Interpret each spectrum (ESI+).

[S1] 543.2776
70.066 1.00 C4H8N+ | 329.181 0.35
169.133 0.29 C9H17N2O+ | 72.081 0.22 C4H10N+
197.128 0.13 C10H17N2O2+ | 136.062 0.12 C5H6N5+
312.155 0.12 | 84.081 0.07 C5H10N+
110.072 0.07 C5H8N3+ | 120.081 0.06 C8H10N+
330.184 0.05 | 133.061 0.05 C4H9N2O3+
411.222 0.05 | 383.226 0.05 C13H31N6O7+ (C10H8O2 lost)
215.102 0.05 | 166.086 0.04
71.069 0.04 | 129.102 0.04
Result: Ion C23H39N6O9+, likely [M+H]+ of C23H38N6O9; structure open. Class: Polypeptides. Estimated probability 0.96. RT = 34 s.
Chance of each structure for C23H38N6O9 [M+H]+: CC(C)C(N)C(=O)NC(CC(=O)O)C(=O)N1CCCC1C(=O)NC(C(=O)NC(CC(N)=O)C(=O)O)C(C)C (in silico) (20%); something else (80%)

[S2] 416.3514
81.070 1.00 C6H9+ | 95.086 0.97 C7H11+
109.102 0.68 C8H13+ | 67.055 0.51 C5H7+
93.070 0.50 C7H9+ | 57.071 0.40 C4H9+
69.070 0.40 C5H9+ | 398.342 0.38 C27H44NO+ (H2O lost)
105.070 0.36 C8H9+ | 107.086 0.35 C8H11+
55.055 0.35 C4H7+ | 123.117 0.35 C9H15+
83.086 0.31 C6H11+ | 71.086 0.31 C5H11+
97.102 0.28 C7H13+ | 119.086 0.28 C9H11+
416.350 0.27 C27H46NO2+ precursor | 121.101 0.26 C9H13+
Result: Composition C27H46NO2+; not identified further. Estimated probability 1.00. RT = 9 s

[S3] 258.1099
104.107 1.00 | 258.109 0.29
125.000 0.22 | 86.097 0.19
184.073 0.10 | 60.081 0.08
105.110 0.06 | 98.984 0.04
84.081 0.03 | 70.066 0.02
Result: Unknown. RT = 38 s

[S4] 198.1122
198.111 1.00 C10H16NO3+ precursor | 70.066 0.85 C4H8N+ (C6H8O3 lost)
84.081 0.57 C5H10N+ (C5H6O3 lost) | 72.081 0.51 C4H10N+ (C6H6O3 lost)
172.952 0.45 | 174.985 0.40
86.097 0.37 C5H12N+ (C5H4O3 lost) | 81.070 0.35 C6H9+ (C4H7NO3 lost)
176.974 0.33 | 69.070 0.33 C5H9+ (C5H7NO3 lost)
67.055 0.32 C5H7+ (C5H9NO3 lost) | 55.055 0.31 C4H7+ (C6H9NO3 lost)
84.045 0.30 C4H6NO+ (C6H10O2 lost) | 112.076 0.29 C6H10NO+ (C4H6O2 lost)
110.071 0.28 | 95.086 0.26 C7H11+ (C3H5NO3 lost)
135.091 0.26 | 152.070 0.25
Result: Composition C10H16NO3+; not identified further. Estimated probability 0.93. RT = 34 s

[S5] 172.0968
86.097 1.00 C5H12N+ (C3H2O3 lost) | 72.045 0.53 C3H6NO+ (C5H8O2 lost)
84.045 0.43 C4H6NO+ (C4H8O2 lost) | 89.071 0.42
85.029 0.38 C4H5O2+ (C4H9NO lost) | 170.096 0.37
70.066 0.36 C4H8N+ (C4H6O3 lost) | 72.081 0.35 C4H10N+ (C4H4O3 lost)
84.081 0.33 C5H10N+ (C3H4O3 lost) | 98.984 0.32
172.097 0.30 C8H14NO3+ precursor | 126.091 0.30 C7H12NO+ (CH2O2 lost)
55.055 0.27 C4H7+ (C4H7NO3 lost) | 69.070 0.26 C5H9+ (C3H5NO3 lost)
128.951 0.26 | 132.102 0.20
149.940 0.19 | 55.935 0.18
Result: Ion C8H14NO3+, likely [M+H]+ of C8H13NO3; structure open. Estimated probability 0.77. RT = 31 s

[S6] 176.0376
84.045 1.00 C4H6NO+ (C2H4O2S lost) | 70.066 0.95 C4H8N+ (C2H2O3S lost)
176.037 0.74 C6H10NO3S+ precursor | 130.032 0.69 C5H8NOS+ (CH2O2 lost)
86.006 0.37 C3H4NS+ (C3H6O3 lost) | 60.056 0.35
116.071 0.32 C5H10NO2+ (COS lost) | 112.022 0.32 C5H6NS+ (CH2O2 + H2O lost)
58.996 0.28 C2H3S+ (C4H7NO3 lost) | 105.001 0.19 C3H5O2S+ (C3H5NO lost)
159.076 0.19 | 148.042 0.16 C5H10NO2S+ (CO lost)
72.081 0.16 C4H10N+ (C2O3S lost) | 113.071 0.15
86.990 0.15 C3H3OS+ (C3H7NO2 lost) | 130.097 0.11
174.124 0.10 | 149.012 0.09
Result: Composition C6H10NO3S+; not identified further. Class: Carboxylic acids and derivatives. Estimated probability 0.99. RT = 28 s

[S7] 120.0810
120.081 1.00 C8H10N+ precursor | 103.054 0.39 C8H7+ (NH3 lost)
72.081 0.24 | 93.070 0.10 C7H9+ (HCN lost)
74.061 0.07 | 118.086 0.06
91.055 0.05 C7H7+ (CH3N lost) | 55.055 0.05 C4H7+ (C4H3N lost)
56.050 0.04 C3H6N+ (C5H4 lost) | 73.085 0.04
104.058 0.03 | 102.055 0.02
59.074 0.02 | 95.050 0.02
118.065 0.01
Result: Composition C8H10N+; not identified further. Estimated probability 0.96. RT = 28 s

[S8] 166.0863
120.081 1.00 C8H10N+ (CH2O2 lost) | 84.960 0.25
156.975 0.08 | 121.084 0.08
79.055 0.07 C6H7+ (C3H5NO2 lost) | 166.086 0.07 C9H12NO2+ precursor
103.054 0.07 C8H7+ (CH5NO2 lost) | 62.982 0.06
95.061 0.06 | 93.070 0.05 C7H9+ (C2H3NO2 lost)
67.055 0.05 C5H7+ (C4H5NO2 lost) | 108.045 0.04 C6H6NO+ (C3H6O lost)
84.081 0.04 C5H10N+ (C4H2O2 lost) | 102.970 0.04
124.051 0.04 | 91.055 0.04
81.070 0.03 | 138.055 0.03
Result: Ion C9H12NO2+, likely [M+H]+ of C9H11NO2; structure open. Estimated probability 0.95. RT = 14 s.
Chance of each structure for C9H11NO2 [M+H]+: Phenylalanine, NC(Cc1ccccc1)C(=O)O (48%); something else (52%)

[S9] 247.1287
118.086 1.00 C5H12NO2+ (C5H7NO3 lost) | 72.081 0.79 C4H10N+ (C6H9NO5 lost)
84.045 0.41 C4H6NO+ (C6H13NO4 lost) | 86.097 0.27 C5H12N+ (C5H7NO5 lost)
85.029 0.25 C4H5O2+ (C6H14N2O3 lost) | 84.081 0.15 C5H10N+ (C5H9NO5 lost)
247.131 0.15 C10H19N2O5+ precursor | 70.066 0.12 C4H8N+ (C6H11NO5 lost)
130.050 0.10 C5H8NO3+ (C5H11NO2 lost) | 184.097 0.09 C9H14NO3+ (CH5NO2 lost)
55.055 0.08 C4H7+ (C6H12N2O5 lost) | 230.101 0.07
143.118 0.07 C7H15N2O+ (C3H4O4 lost) | 228.978 0.07
69.070 0.06 C5H9+ (C5H10N2O5 lost) | 172.952 0.06
67.055 0.05 C5H7+ (C5H12N2O5 lost) | 91.055 0.05 C7H7+ (C3H12N2O5 lost)
Result: Ion C10H19N2O5+, likely [M+H]+ of C10H18N2O5; structure open. Estimated probability 0.94. RT = 38 s.
Chance of each structure for C10H18N2O5 [M+H]+: gamma-glutamylvaline, CC(C)C(NC(=O)CCC(N)C(=O)O)C(=O)O (25%); H-glu-val-oh, CC(C)C(NC(=O)C(N)CCC(=O)O)C(=O)O (7%); Asp-Ile, CCC(C)C(NC(=O)C(N)CC(=O)O)C(=O)O (5%); 2-amino-5-[[(1S)-1-carboxybutyl]amino]-5-oxopentanoic acid, CCCC(NC(=O)CCC(N)C(=O)O)C(=O)O (4%); something else (59%)

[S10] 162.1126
162.112 1.00 C7H16NO3+ precursor | 103.039 0.38 C4H7O3+ (C3H9N lost)
60.081 0.28 C3H10N+ (C4H6O3 lost) | 85.029 0.15 C4H5O2+ (C3H11NO lost)
84.045 0.13 C4H6NO+ (C3H10O2 lost) | 102.092 0.11 C5H12NO+ (C2H4O2 lost)
56.050 0.08 C3H6N+ (C4H10O3 lost) | 116.071 0.08 C5H10NO2+ (C2H6O lost)
84.960 0.06 | 100.076 0.06 C5H10NO+ (C2H6O2 lost)
104.053 0.05 | 118.065 0.04
61.011 0.04 | 120.044 0.03
139.982 0.03 | 147.047 0.03
91.055 0.03 C7H7+ (H9NO3 lost) | 57.034 0.03 C3H5O+ (C4H11NO2 lost)
Result: Composition C7H16NO3+; not identified further. Class: Organonitrogen compounds. Estimated probability 1.00. RT = 37 s

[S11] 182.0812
136.076 1.00 C8H10NO+ (CH2O2 lost) | 123.044 0.43 C7H7O2+ (C2H5NO lost)
165.054 0.41 C9H9O3+ (NH3 lost) | 119.049 0.34 C8H7O+ (CH5NO2 lost)
91.055 0.24 C7H7+ (C2H5NO3 lost) | 147.044 0.19 C9H7O2+ (H2O + NH3 lost)
95.049 0.11 C6H7O+ (C3H5NO2 lost) | 137.079 0.09
182.081 0.06 C9H12NO3+ precursor | 86.097 0.06
113.964 0.06 | 125.000 0.05
88.022 0.04 | 166.059 0.03
124.047 0.03 | 120.053 0.03
Result: Composition C9H12NO3+; not identified further. Estimated probability 1.00. RT = 30 s

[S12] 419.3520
81.070 1.00 C6H9+ | 95.086 0.87 C7H11+
67.055 0.62 C5H7+ | 71.086 0.56 C5H11+
149.023 0.54 | 57.071 0.51 C4H9+
69.070 0.49 C5H9+ | 83.086 0.44 C6H11+
109.101 0.43 C8H13+ | 93.070 0.39 C7H9+
55.055 0.38 C4H7+ | 107.086 0.35 C8H11+
97.102 0.35 C7H13+ | 419.350 0.31 C27H47O3+ precursor
105.070 0.31 C8H9+ | 383.331 0.25 C27H43O+ (2 H2O lost)
121.101 0.23 C9H13+ | 85.102 0.23 C6H13+
Result: Ion C27H47O3+, likely [M+H]+ of C27H46O3; structure open. Class: Steroids and steroid derivatives. Estimated probability 0.96. RT = 9 s.
Chance of each structure for C27H46O3 [M+H]+: 7alpha,25-dihydroxycholesterol, CC(CCCC(C)(C)O)C1CCC2C3C(O)C=C4CC(O)CCC4(C)C3CCC12C (12%); cholestan-6-oxo-3,5-diol (LMST01010126), CC(C)CCCC(C)C1CCC2C3CC(=O)C4(O)CC(O)CCC4(C)C3CCC12C (11%); CC(C)CCCC(C)C1CCC2C3C=CC4(OO)CC(O)CCC4(C)C3CCC12C (5%); cholest-5-ene-3beta,7alpha,26-triol, CC(CO)CCCC(C)C1CCC2C3C(O)C=C4CC(O)CCC4(C)C3CCC12C (5%); CC(C)CCCC(C)C1CCC2C3C(O)C=C4CC(O)C(O)CC4(C)C3CCC12C (5%); something else (62%)

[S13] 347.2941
81.070 1.00 C6H9+ | 95.086 0.88 C7H11+
67.055 0.66 C5H7+ | 109.101 0.64 C8H13+
93.070 0.64 C7H9+ | 57.071 0.48 C4H9+
69.070 0.47 C5H9+ | 121.101 0.47 C9H13+
79.055 0.41 C6H7+ | 55.055 0.40 C4H7+
347.294 0.40 C23H39O2+ precursor | 97.101 0.39 C7H13+
135.117 0.37 C10H15+ | 71.086 0.32 C5H11+
83.086 0.30 C6H11+ | 105.070 0.29 C8H9+
119.086 0.27 C9H11+ | 107.086 0.27 C8H11+
Result: Composition C23H39O2+; not identified further. Estimated probability 0.99. RT = 10 s

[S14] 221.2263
95.086 1.00 C7H11+ (C9H18 lost) | 81.070 0.93 C6H9+ (C10H20 lost)
67.055 0.83 C5H7+ (C11H22 lost) | 109.101 0.49 C8H13+ (C8H16 lost)
79.055 0.41 C6H7+ (C10H22 lost) | 93.070 0.40 C7H9+ (C9H20 lost)
69.070 0.37 C5H9+ (C11H20 lost) | 91.054 0.36
105.070 0.31 | 107.086 0.30 C8H11+ (C8H18 lost)
55.055 0.28 C4H7+ (C12H22 lost) | 121.101 0.25 C9H13+ (C7H16 lost)
119.085 0.23 | 84.045 0.22
83.086 0.22 C6H11+ (C10H18 lost) | 57.071 0.19 C4H9+ (C12H20 lost)
81.034 0.18 | 133.101 0.16
Result: Composition C16H29+; not identified further. Estimated probability 1.00. RT = 11 s

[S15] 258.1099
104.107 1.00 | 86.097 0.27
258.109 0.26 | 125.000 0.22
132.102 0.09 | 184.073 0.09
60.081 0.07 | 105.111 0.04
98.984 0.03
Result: Not annotated. RT = 27 s

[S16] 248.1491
85.029 1.00 C4H5O2+ (C7H17NO3 lost) | 118.086 0.69 C5H12NO2+ (C6H10O3 lost)
248.149 0.57 C11H22NO5+ precursor | 103.039 0.11 C4H7O3+ (C7H15NO2 lost)
60.081 0.10 C3H10N+ (C8H12O5 lost) | 104.107 0.08 C5H14NO+ (C6H8O4 lost)
189.076 0.07 C8H13O5+ (C3H9N lost) | 72.081 0.06 C4H10N+ (C7H12O5 lost)
86.032 0.04 | 84.081 0.04 C5H10N+ (C6H12O5 lost)
87.044 0.04 | 132.077 0.04
86.097 0.03 | 144.102 0.02
84.045 0.02 | 58.066 0.02
145.049 0.02
Result: [M+H]+ of CAR 4:0;O, C11H21NO5 (rule-based lipid annotation). RT = 24 s

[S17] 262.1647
85.029 1.00 C4H5O2+ (C8H19NO3 lost) | 262.165 0.54 C12H24NO5+ precursor
86.097 0.25 C5H12N+ (C7H12O5 lost) | 132.077 0.23
84.081 0.13 C5H10N+ (C7H14O5 lost) | 60.081 0.10 C3H10N+
246.133 0.10 C11H20NO5+ (CH4 lost) | 145.049 0.09 C6H9O4+ (C6H15NO lost)
200.128 0.08 C10H18NO3+ (C2H6O2 lost) | 59.050 0.08 C3H7O+
90.055 0.07 C3H8NO2+ (C9H16O3 lost) | 84.045 0.05 C4H6NO+ (C8H18O4 lost)
98.985 0.05 | 70.066 0.05 C4H8N+ (C8H16O5 lost)
142.032 0.05 | 228.123 0.04 C11H18NO4+ (CH6O lost)
144.102 0.04 | 86.032 0.04
Result: Fragments are those of a acylcarnitine. Mass fits CAR 5:0;O, C12H23NO5, as [M+H]+. RT = 29 s

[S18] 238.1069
192.102 1.00 C11H14NO2+ (CH2O2 lost) | 120.081 0.70 C8H10N+ (C4H6O4 lost)
86.097 0.61 C5H12N+ (C7H4O4 lost) | 136.076 0.56 C8H10NO+ (C4H6O3 lost)
213.940 0.52 | 70.066 0.47 C4H8N+ (C8H8O4 lost)
84.081 0.46 C5H10N+ (C7H6O4 lost) | 172.952 0.42
238.106 0.34 C12H16NO4+ precursor | 146.060 0.31 C9H8NO+ (C3H8O3 lost)
72.081 0.30 C4H10N+ (C8H6O4 lost) | 190.925 0.26
89.060 0.24 C4H9O2+ (C8H7NO2 lost) | 91.055 0.24 C7H7+ (C5H9NO4 lost)
154.942 0.24 | 132.011 0.22
95.086 0.21 C7H11+ (C5H5NO4 lost) | 81.070 0.20 C6H9+ (C6H7NO4 lost)
Result: Ion C12H16NO4+, likely [M+H]+ of C12H15NO4; structure open. Estimated probability 0.90. RT = 34 s.
Chance of each structure for C12H15NO4 [M+H]+: 3-(4-hydroxyphenyl)-2-(propanoylamino)propanoic acid, CCC(=O)NC(Cc1ccc(O)cc1)C(=O)O (10%); N-lactoyl-phenylalanine, CC(O)C(=O)NC(Cc1ccccc1)C(=O)O (4%); something else (86%)

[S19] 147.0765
84.045 1.00 C4H6NO+ (CH5NO2 lost) | 130.050 0.37 C5H8NO3+ (NH3 lost)
84.081 0.32 | 102.055 0.14 C4H8NO2+ (CH3NO lost)
130.086 0.08 | 72.081 0.07
87.044 0.06 | 85.048 0.04
56.050 0.03 C3H6N+ (C2H5NO3 lost) | 60.081 0.02
101.071 0.02 C4H9N2O+ (CH2O2 lost) | 131.053 0.02
Result: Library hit: Glutamine; C5H10N2O3; [M+H]+; N=C(O)CCC(N)C(=O)O. RT = 21 s

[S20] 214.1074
69.070 1.00 C5H9+ (C5H7NO4 lost) | 55.055 0.69 C4H7+ (C6H9NO4 lost)
83.086 0.66 C6H11+ (C4H5NO4 lost) | 95.086 0.52 C7H11+ (C3H5NO4 lost)
97.101 0.45 C7H13+ (C3H3NO4 lost) | 57.071 0.44 C4H9+ (C6H7NO4 lost)
81.070 0.43 C6H9+ (C4H7NO4 lost) | 88.076 0.42
67.055 0.36 C5H7+ (C5H9NO4 lost) | 91.054 0.27 C7H7+ (C3H9NO4 lost)
79.055 0.24 C6H7+ (C4H9NO4 lost) | 131.086 0.24
93.070 0.23 C7H9+ (C3H7NO4 lost) | 71.086 0.23 C5H11+ (C5H5NO4 lost)
214.107 0.23 | 191.146 0.22
70.066 0.21 | 117.070 0.21 C9H9+ (CH7NO4 lost)
Result: Composition C10H16NO4+; not identified further. Estimated probability 0.94. RT = 11 s

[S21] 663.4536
327.077 1.00 C18H16O4P+ | 439.203 0.65 C26H32O4P+
383.140 0.55 C22H24O4P+ | 607.388 0.53
57.071 0.49 | 551.325 0.46
495.267 0.40 C30H40O4P+ (C12H24 lost) | 608.391 0.20
552.335 0.12 C34H49O4P+• | 384.143 0.09
328.081 0.08 | 251.047 0.08
440.202 0.06 | 171.959 0.05
84.071 0.05
Result: Level 3: C42H63O4P | [M+H]+ | Tris(2,4-di-tert-butylphenyl)phosphate or isomer | CC(C)(C)c1ccc(OP(=O)(Oc2ccc(C(C)(C)C)cc2C(C)(C)C)Oc2ccc(C(C)(C)C)cc2C(C)(C)C)c(C(C)(C)C)c1. RT = 11 s

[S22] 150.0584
56.050 1.00 C3H6N+ (C2H6O2S lost) | 84.045 0.75 C4H6NO+ (CH6OS lost)
104.053 0.72 C4H10NS+ (CH2O2 lost) | 61.011 0.54 C2H5S+ (C3H7NO2 lost)
133.032 0.50 C5H9O2S+ (NH3 lost) | 102.055 0.38 C4H8NO2+ (CH4S lost)
87.027 0.13 C4H7S+ (CH5NO2 lost) | 85.048 0.11
130.050 0.09 | 74.061 0.08 C3H8NO+ (C2H4OS lost)
150.058 0.07 C5H12NO2S+ precursor | 74.024 0.07 C2H4NO2+ (C3H8S lost)
128.019 0.07 | 85.029 0.05 C4H5O2+ (CH7NS lost)
100.025 0.04 | 148.060 0.03
85.084 0.03 | 131.053 0.03
Result: Neutral formula C5H11NO2S ([M+H]+); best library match Methionine, SMILES CSCCC(N)C(=O)O. RT = 21 s

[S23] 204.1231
85.029 1.00 C4H5O2+ (C5H13NO2 lost) | 204.123 0.28 C9H18NO4+ precursor
60.045 0.22 C2H6NO+ (C7H12O3 lost) | 86.097 0.14 C5H12N+ (C4H6O4 lost)
72.081 0.12 C4H10N+ (C5H8O4 lost) | 60.081 0.12 C3H10N+ (C6H8O4 lost)
145.049 0.10 C6H9O4+ (C3H9N lost) | 158.117 0.05 C8H16NO2+ (CH2O2 lost)
86.032 0.04 | 84.081 0.04
70.066 0.04 | 144.102 0.03
179.991 0.03 | 199.990 0.02
112.112 0.02 | 132.102 0.02
84.045 0.02 | 55.055 0.02
Result: Composition C9H18NO4+; not identified further. Estimated probability 1.00. RT = 36 s

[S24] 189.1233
72.081 1.00 C4H10N+ (C4H7NO3 lost) | 86.097 0.53 C5H12N+ (C3H5NO3 lost)
142.122 0.17 | 105.963 0.14
84.081 0.13 C5H10N+ (C3H7NO3 lost) | 55.055 0.10 C4H7+ (C4H10N2O3 lost)
70.066 0.08 C4H8N+ (C4H9NO3 lost) | 69.070 0.08 C5H9+ (C3H8N2O3 lost)
130.086 0.05 C6H12NO2+ (C2H5NO lost) | 103.054 0.05
86.060 0.05 C4H8NO+ (C4H9NO2 lost) | 121.966 0.05
76.040 0.05 C2H6NO2+ (C6H11NO lost) | 149.953 0.05
73.085 0.04 | 107.049 0.04 C7H7O+ (CH10N2O2 lost)
71.050 0.04 | 56.050 0.03
Result: Ion C8H17N2O3+, likely [M+H]+ of C8H16N2O3; structure open. Estimated probability 0.94. RT = 35 s

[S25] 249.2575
95.086 1.00 C7H11+ (C11H22 lost) | 81.070 0.92 C6H9+ (C12H24 lost)
67.055 0.86 C5H7+ (C13H26 lost) | 109.101 0.47 C8H13+ (C10H20 lost)
79.055 0.45 C6H7+ (C12H26 lost) | 93.070 0.42 C7H9+ (C11H24 lost)
69.070 0.39 C5H9+ (C13H24 lost) | 121.101 0.35 C9H13+ (C9H20 lost)
107.086 0.33 C8H11+ (C10H22 lost) | 55.055 0.33 C4H7+ (C14H26 lost)
91.055 0.31 | 105.070 0.24
83.086 0.21 C6H11+ (C12H22 lost) | 135.117 0.21 C10H15+ (C8H18 lost)
247.241 0.18 | 57.071 0.17 C4H9+ (C14H24 lost)
95.049 0.15 | 119.086 0.14
Result: Composition C18H33+; not identified further. Estimated probability 1.00. RT = 8 s

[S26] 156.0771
110.071 1.00 C5H8N3+ histidine immonium | 156.077 0.15 C6H10N3O2+ precursor
136.048 0.15 | 95.061 0.07 C5H7N2+ (CH3NO2 lost)
83.061 0.07 C4H7N2+ from *Cc1cnc[nH]1 | 137.052 0.06
111.075 0.05 | 93.045 0.05 C5H5N2+ (CH5NO2 lost)
74.097 0.04 | 130.063 0.03
72.081 0.02 | 82.053 0.02
85.076 0.02
Result: Putatively histidine (C6H9N3O2, [M+H]+): NC(Cc1cnc[nH]1)C(=O)O. RT = 15 s

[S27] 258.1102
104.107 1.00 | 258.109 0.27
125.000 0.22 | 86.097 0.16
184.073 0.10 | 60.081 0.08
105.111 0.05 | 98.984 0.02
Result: Not annotated. RT = 16 s

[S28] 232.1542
85.029 1.00 C4H5O2+ (C7H17NO2 lost) | 232.153 0.35 C11H22NO4+ precursor
230.158 0.27 | 86.097 0.18 C5H12N+ (C6H10O4 lost)
70.066 0.12 C4H8N+ (C7H14O4 lost) | 173.080 0.11 C8H13O4+ (C3H9N lost)
60.081 0.10 C3H10N+ (C8H12O4 lost) | 72.081 0.07 C4H10N+ (C7H12O4 lost)
84.081 0.07 C5H10N+ (C6H12O4 lost) | 143.090 0.06
142.086 0.05 C7H12NO2+ (C4H10O2 lost) | 86.032 0.05
156.040 0.04 | 191.048 0.04
71.069 0.04 | 60.045 0.04 C2H6NO+ (C9H16O3 lost)
200.104 0.04 | 84.045 0.02
Result: CAR 4:0, C11H21NO4, [M+H]+; acylcarnitine by its class-specific fragments. RT = 29 s

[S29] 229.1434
67.055 1.00 C5H7+ (C7H14O4 lost) | 69.070 0.72 C5H9+ (C7H12O4 lost)
109.101 0.69 C8H13+ (C4H8O4 lost) | 55.055 0.65 C4H7+ (C8H14O4 lost)
57.071 0.59 C4H9+ (C8H12O4 lost) | 81.070 0.41 C6H9+ (C6H12O4 lost)
83.086 0.41 C6H11+ (C6H10O4 lost) | 95.086 0.34 C7H11+ (C5H10O4 lost)
71.086 0.30 C5H11+ (C7H10O4 lost) | 91.055 0.28 C7H7+ (C5H14O4 lost)
229.141 0.25 | 105.070 0.25 C8H9+ (C4H12O4 lost)
97.102 0.25 C7H13+ (C5H8O4 lost) | 93.070 0.24 C7H9+ (C5H12O4 lost)
79.055 0.24 C6H7+ (C6H14O4 lost) | 57.034 0.21 C3H5O+ (C9H16O3 lost)
119.086 0.20 C9H11+ (C3H10O4 lost) | 173.117 0.20 C9H17O3+ (C3H4O lost)
Result: C12H21O4+ fits the precursor and fragments; [M+H]+ of C12H20O4. Structure not assigned. RT = 9 s

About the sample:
Species: Mus musculus
Acquired on: Q Exactive Plus
Health: acute Chagas disease
Material: oesophagus
Treatment: infected, carnitine
Time: 17 days after infection
Method: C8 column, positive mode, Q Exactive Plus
Strain: C3H/HeJ
Study: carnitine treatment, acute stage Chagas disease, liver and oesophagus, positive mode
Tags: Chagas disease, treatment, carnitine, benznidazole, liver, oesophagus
